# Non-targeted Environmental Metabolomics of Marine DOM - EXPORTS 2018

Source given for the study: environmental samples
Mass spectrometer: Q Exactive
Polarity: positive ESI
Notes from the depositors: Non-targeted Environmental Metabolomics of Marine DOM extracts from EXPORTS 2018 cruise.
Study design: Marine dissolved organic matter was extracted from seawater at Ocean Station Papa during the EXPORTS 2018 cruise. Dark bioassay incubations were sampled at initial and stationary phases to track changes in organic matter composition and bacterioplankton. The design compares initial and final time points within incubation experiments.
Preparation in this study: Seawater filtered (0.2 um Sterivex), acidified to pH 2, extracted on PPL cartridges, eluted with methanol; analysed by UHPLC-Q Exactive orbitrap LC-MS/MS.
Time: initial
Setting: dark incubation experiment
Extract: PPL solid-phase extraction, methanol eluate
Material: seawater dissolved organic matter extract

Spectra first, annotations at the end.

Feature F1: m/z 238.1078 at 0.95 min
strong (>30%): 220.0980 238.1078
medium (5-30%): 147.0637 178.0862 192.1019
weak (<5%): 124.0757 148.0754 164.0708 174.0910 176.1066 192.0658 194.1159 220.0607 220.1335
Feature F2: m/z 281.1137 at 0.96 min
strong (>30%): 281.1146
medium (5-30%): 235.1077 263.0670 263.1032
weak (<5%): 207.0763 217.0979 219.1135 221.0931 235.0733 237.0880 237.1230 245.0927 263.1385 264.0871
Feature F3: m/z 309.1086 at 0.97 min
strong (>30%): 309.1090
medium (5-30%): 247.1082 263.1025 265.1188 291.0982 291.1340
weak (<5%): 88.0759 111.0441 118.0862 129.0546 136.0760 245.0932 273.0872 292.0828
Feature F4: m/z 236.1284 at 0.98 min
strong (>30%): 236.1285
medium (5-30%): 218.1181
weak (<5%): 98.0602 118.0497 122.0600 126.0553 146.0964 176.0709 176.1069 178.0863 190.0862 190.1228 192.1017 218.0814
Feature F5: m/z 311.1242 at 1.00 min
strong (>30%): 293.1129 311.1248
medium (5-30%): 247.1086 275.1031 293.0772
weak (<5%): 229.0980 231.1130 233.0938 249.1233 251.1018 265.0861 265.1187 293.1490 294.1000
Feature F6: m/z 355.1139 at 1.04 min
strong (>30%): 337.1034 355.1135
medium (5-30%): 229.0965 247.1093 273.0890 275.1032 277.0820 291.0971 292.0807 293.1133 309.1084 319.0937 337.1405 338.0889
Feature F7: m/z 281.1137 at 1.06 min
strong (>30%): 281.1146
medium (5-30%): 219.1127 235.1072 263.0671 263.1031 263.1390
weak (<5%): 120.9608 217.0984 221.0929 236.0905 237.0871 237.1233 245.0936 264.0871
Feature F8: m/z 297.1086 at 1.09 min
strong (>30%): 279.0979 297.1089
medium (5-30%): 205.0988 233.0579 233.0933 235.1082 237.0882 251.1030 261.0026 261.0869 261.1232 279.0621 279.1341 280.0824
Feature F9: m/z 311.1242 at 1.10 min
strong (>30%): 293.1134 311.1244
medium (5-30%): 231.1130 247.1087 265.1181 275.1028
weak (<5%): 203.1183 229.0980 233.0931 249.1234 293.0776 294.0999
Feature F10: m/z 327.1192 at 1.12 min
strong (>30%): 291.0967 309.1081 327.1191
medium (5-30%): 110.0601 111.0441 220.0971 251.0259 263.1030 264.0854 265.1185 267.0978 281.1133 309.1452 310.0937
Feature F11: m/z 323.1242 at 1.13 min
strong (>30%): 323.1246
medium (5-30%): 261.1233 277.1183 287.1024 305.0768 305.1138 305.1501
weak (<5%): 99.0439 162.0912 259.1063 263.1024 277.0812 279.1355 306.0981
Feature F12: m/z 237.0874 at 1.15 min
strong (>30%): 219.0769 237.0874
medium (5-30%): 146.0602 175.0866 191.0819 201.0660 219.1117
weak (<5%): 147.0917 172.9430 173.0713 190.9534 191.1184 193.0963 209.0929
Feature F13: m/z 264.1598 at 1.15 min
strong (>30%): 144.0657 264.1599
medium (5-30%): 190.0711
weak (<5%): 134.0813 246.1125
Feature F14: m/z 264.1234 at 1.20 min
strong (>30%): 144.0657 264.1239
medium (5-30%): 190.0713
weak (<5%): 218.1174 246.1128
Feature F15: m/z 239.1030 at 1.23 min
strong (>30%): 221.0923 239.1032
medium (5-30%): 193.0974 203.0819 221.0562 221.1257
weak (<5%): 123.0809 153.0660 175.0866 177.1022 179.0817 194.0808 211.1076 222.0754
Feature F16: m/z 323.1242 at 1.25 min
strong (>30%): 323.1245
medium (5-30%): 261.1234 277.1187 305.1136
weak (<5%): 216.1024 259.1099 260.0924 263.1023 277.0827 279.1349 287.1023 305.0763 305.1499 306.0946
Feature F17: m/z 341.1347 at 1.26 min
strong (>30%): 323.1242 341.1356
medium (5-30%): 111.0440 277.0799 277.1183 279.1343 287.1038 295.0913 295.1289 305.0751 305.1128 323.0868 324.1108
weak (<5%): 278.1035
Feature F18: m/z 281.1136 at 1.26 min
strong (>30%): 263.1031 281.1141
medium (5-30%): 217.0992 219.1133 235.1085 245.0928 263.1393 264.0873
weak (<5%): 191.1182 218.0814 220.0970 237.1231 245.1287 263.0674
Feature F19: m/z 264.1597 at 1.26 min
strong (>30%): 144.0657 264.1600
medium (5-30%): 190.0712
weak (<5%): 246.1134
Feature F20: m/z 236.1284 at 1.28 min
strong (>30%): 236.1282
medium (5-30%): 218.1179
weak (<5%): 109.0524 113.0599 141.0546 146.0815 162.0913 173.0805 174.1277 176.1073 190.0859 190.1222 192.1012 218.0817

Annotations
F1 (238.1078): The ion is C12H16NO4+.
Peak assignments: m/z 238.1078 C12H16NO4+ (precursor); m/z 220.0980 C12H14NO3+; m/z 192.1019 C11H14NO2+; m/z 192.0658 C10H10NO3+; m/z 178.0862 C10H12NO2+; m/z 176.1066 C11H14NO+; m/z 174.0910 C11H12NO+; m/z 164.0708 C9H10NO2+; m/z 148.0754 C9H10NO+; m/z 124.0757 C7H10NO+
F2 (281.1137): The ion is C13H17N2O5+.
Peak assignments: m/z 281.1146 C13H17N2O5+ (precursor); m/z 264.0871 C13H14NO5+; m/z 263.1032 C13H15N2O4+; m/z 245.0927 C13H13N2O3+; m/z 237.1230 C12H17N2O3+; m/z 237.0880 C11H13N2O4+; m/z 235.1077 C12H15N2O3+; m/z 221.0931 C11H13N2O3+; m/z 219.1135 C12H15N2O2+; m/z 217.0979 C12H13N2O2+; m/z 207.0763 C10H11N2O3+
F3 (309.1086): The ion is C14H17N2O6+.
Peak assignments: m/z 309.1090 C14H17N2O6+ (precursor); m/z 292.0828 C14H14NO6+; m/z 291.0982 C14H15N2O5+; m/z 273.0872 C14H13N2O4+; m/z 265.1188 C13H17N2O4+; m/z 263.1025 C13H15N2O4+; m/z 247.1082 C13H15N2O3+; m/z 245.0932 C13H13N2O3+; m/z 136.0760 C8H10NO+; m/z 129.0546 C6H9O3+; m/z 118.0862 C5H12NO2+; m/z 111.0441 C6H7O2+; m/z 88.0759 C4H10NO+
F4 (236.1284): The ion is C13H18NO3+.
Peak assignments: m/z 236.1285 C13H18NO3+ (precursor); m/z 218.1181 C13H16NO2+; m/z 192.1017 C11H14NO2+; m/z 190.1228 C12H16NO+; m/z 190.0862 C11H12NO2+; m/z 178.0863 C10H12NO2+; m/z 176.1069 C11H14NO+; m/z 176.0709 C10H10NO2+; m/z 146.0964 C10H12N+; m/z 126.0553 C6H8NO2+; m/z 122.0600 C7H8NO+; m/z 118.0497 C4H8NO3+; m/z 98.0602 C5H8NO+
Ranked candidates for C13H17NO3 [M+H]+: Virosine B, O=C1C=C2CC3C(O)CC2(O1)C1CCCCN31, p=16%; O=C1C=C2CC(O)C3CC2(O1)C1CCCCN31, p=4%; O=C1C=C2C(O)CC3CC2(O1)C1CCCCN31, p=3%; something else, p=77%
F5 (311.1242): Likely formula C14H18N2O6 ([M+H]+, ion C14H19N2O6+).
Peak assignments: m/z 311.1248 C14H19N2O6+ (precursor); m/z 293.1129 C14H17N2O5+; m/z 275.1031 C14H15N2O4+; m/z 265.1187 C13H17N2O4+; m/z 249.1233 C13H17N2O3+; m/z 247.1086 C13H15N2O3+; m/z 231.1130 C13H15N2O2+; m/z 229.0980 C13H13N2O2+
F6 (355.1139): Likely formula C15H18N2O8 ([M+H]+, ion C15H19N2O8+).
Peak assignments: m/z 355.1135 C15H19N2O8+ (precursor); m/z 337.1034 C15H17N2O7+; m/z 319.0937 C15H15N2O6+; m/z 309.1084 C14H17N2O6+; m/z 293.1133 C14H17N2O5+; m/z 291.0971 C14H15N2O5+; m/z 277.0820 C13H13N2O5+; m/z 275.1032 C14H15N2O4+; m/z 229.0965 C13H13N2O2+
F7 (281.1137): The ion is C13H17N2O5+.
Peak assignments: m/z 281.1146 C13H17N2O5+ (precursor); m/z 264.0871 C13H14NO5+; m/z 263.1031 C13H15N2O4+; m/z 237.1233 C12H17N2O3+; m/z 237.0871 C11H13N2O4+; m/z 235.1072 C12H15N2O3+; m/z 221.0929 C11H13N2O3+; m/z 219.1127 C12H15N2O2+
F8 (297.1086): The ion is C13H17N2O6+.
Peak assignments: m/z 297.1089 C13H17N2O6+ (precursor); m/z 280.0824 C13H14NO6+; m/z 279.0979 C13H15N2O5+; m/z 261.0869 C13H13N2O4+; m/z 251.1030 C12H15N2O4+; m/z 237.0882 C11H13N2O4+; m/z 235.1082 C12H15N2O3+; m/z 233.0933 C12H13N2O3+
F9 (311.1242): Likely formula C14H18N2O6 ([M+H]+, ion C14H19N2O6+).
Peak assignments: m/z 311.1244 C14H19N2O6+ (precursor); m/z 293.1134 C14H17N2O5+; m/z 275.1028 C14H15N2O4+; m/z 265.1181 C13H17N2O4+; m/z 249.1234 C13H17N2O3+; m/z 247.1087 C13H15N2O3+; m/z 233.0931 C12H13N2O3+; m/z 231.1130 C13H15N2O2+; m/z 229.0980 C13H13N2O2+; m/z 203.1183 C12H15N2O+
Ranked candidates for C14H18N2O6 [M+H]+: O=C(O)CCCNC1=CC(=O)C(NCCCC(=O)O)=CC1=O, p=14%; O=C(O)CCCCNC=CC1=CC(C(=O)O)=NC(C(=O)O)C1 (in silico), p=6%; something else, p=80%
F10 (327.1192): The ion is C14H19N2O7+.
Peak assignments: m/z 327.1191 C14H19N2O7+ (precursor); m/z 309.1081 C14H17N2O6+; m/z 281.1133 C13H17N2O5+; m/z 267.0978 C12H15N2O5+; m/z 265.1185 C13H17N2O4+; m/z 263.1030 C13H15N2O4+; m/z 220.0971 C12H14NO3+; m/z 111.0441 C6H7O2+; m/z 110.0601 C6H8NO+
F11 (323.1242): The ion is C15H19N2O6+.
Peak assignments: m/z 323.1246 C15H19N2O6+ (precursor); m/z 306.0981 C15H16NO6+; m/z 305.1138 C15H17N2O5+; m/z 287.1024 C15H15N2O4+; m/z 277.1183 C14H17N2O4+; m/z 263.1024 C13H15N2O4+; m/z 261.1233 C14H17N2O3+; m/z 162.0912 C10H12NO+; m/z 99.0439 C5H7O2+
F12 (237.0874): The ion is C11H13N2O4+.
Peak assignments: m/z 237.0874 C11H13N2O4+ (precursor); m/z 219.0769 C11H11N2O3+; m/z 209.0929 C10H13N2O3+; m/z 201.0660 C11H9N2O2+; m/z 191.0819 C10H11N2O2+; m/z 175.0866 C10H11N2O+; m/z 173.0713 C10H9N2O+; m/z 147.0917 C9H11N2+; m/z 146.0602 C9H8NO+
F13 (264.1598): The ion is C15H22NO3+.
Peak assignments: m/z 264.1599 C15H22NO3+ (precursor); m/z 144.0657 C6H10NO3+; m/z 134.0813 C5H12NO3+
F14 (264.1234): Likely formula C14H17NO4 ([M+H]+, ion C14H18NO4+).
Peak assignments: m/z 264.1239 C14H18NO4+ (precursor); m/z 246.1128 C14H16NO3+; m/z 218.1174 C13H16NO2+; m/z 144.0657 C6H10NO3+
Ranked candidates for C14H17NO4 [M+H]+: 2-morpholin-4-yl-4-oxo-4-phenylbutanoic acid, O=C(CC(C(=O)O)N1CCOCC1)c1ccccc1, p=31%; something else, p=69%
F15 (239.1030): The ion is C11H15N2O4+.
Peak assignments: m/z 239.1032 C11H15N2O4+ (precursor); m/z 222.0754 C11H12NO4+; m/z 221.0923 C11H13N2O3+; m/z 211.1076 C10H15N2O3+; m/z 203.0819 C11H11N2O2+; m/z 194.0808 C10H12NO3+; m/z 193.0974 C10H13N2O2+; m/z 179.0817 C9H11N2O2+; m/z 177.1022 C10H13N2O+; m/z 175.0866 C10H11N2O+; m/z 153.0660 C7H9N2O2+
F16 (323.1242): The ion is C15H19N2O6+.
Peak assignments: m/z 323.1245 C15H19N2O6+ (precursor); m/z 305.1136 C15H17N2O5+; m/z 287.1023 C15H15N2O4+; m/z 279.1349 C14H19N2O4+; m/z 277.1187 C14H17N2O4+; m/z 277.0827 C13H13N2O5+; m/z 263.1023 C13H15N2O4+; m/z 261.1234 C14H17N2O3+; m/z 260.0924 C14H14NO4+; m/z 216.1024 C13H14NO2+
F17 (341.1347): The ion is C15H21N2O7+.
Peak assignments: m/z 341.1356 C15H21N2O7+ (precursor); m/z 323.1242 C15H19N2O6+; m/z 305.1128 C15H17N2O5+; m/z 295.1289 C14H19N2O5+; m/z 287.1038 C15H15N2O4+; m/z 279.1343 C14H19N2O4+; m/z 278.1035 C14H16NO5+; m/z 277.1183 C14H17N2O4+; m/z 111.0440 C6H7O2+
F18 (281.1136): The ion is C13H17N2O5+.
Peak assignments: m/z 281.1141 C13H17N2O5+ (precursor); m/z 264.0873 C13H14NO5+; m/z 263.1031 C13H15N2O4+; m/z 245.0928 C13H13N2O3+; m/z 237.1231 C12H17N2O3+; m/z 235.1085 C12H15N2O3+; m/z 220.0970 C12H14NO3+; m/z 219.1133 C12H15N2O2+; m/z 218.0814 C12H12NO3+; m/z 191.1182 C11H15N2O+
F19 (264.1597): The ion is C15H22NO3+.
Peak assignments: m/z 264.1600 C15H22NO3+ (precursor); m/z 144.0657 C6H10NO3+
F20 (236.1284): The ion is C13H18NO3+.
Peak assignments: m/z 236.1282 C13H18NO3+ (precursor); m/z 218.1179 C13H16NO2+; m/z 192.1012 C11H14NO2+; m/z 190.1222 C12H16NO+; m/z 190.0859 C11H12NO2+; m/z 176.1073 C11H14NO+; m/z 174.1277 C12H16N+; m/z 162.0913 C10H12NO+; m/z 146.0815 C6H12NO3+; m/z 141.0546 C7H9O3+; m/z 113.0599 C6H9O2+; m/z 109.0524 C6H7NO+•
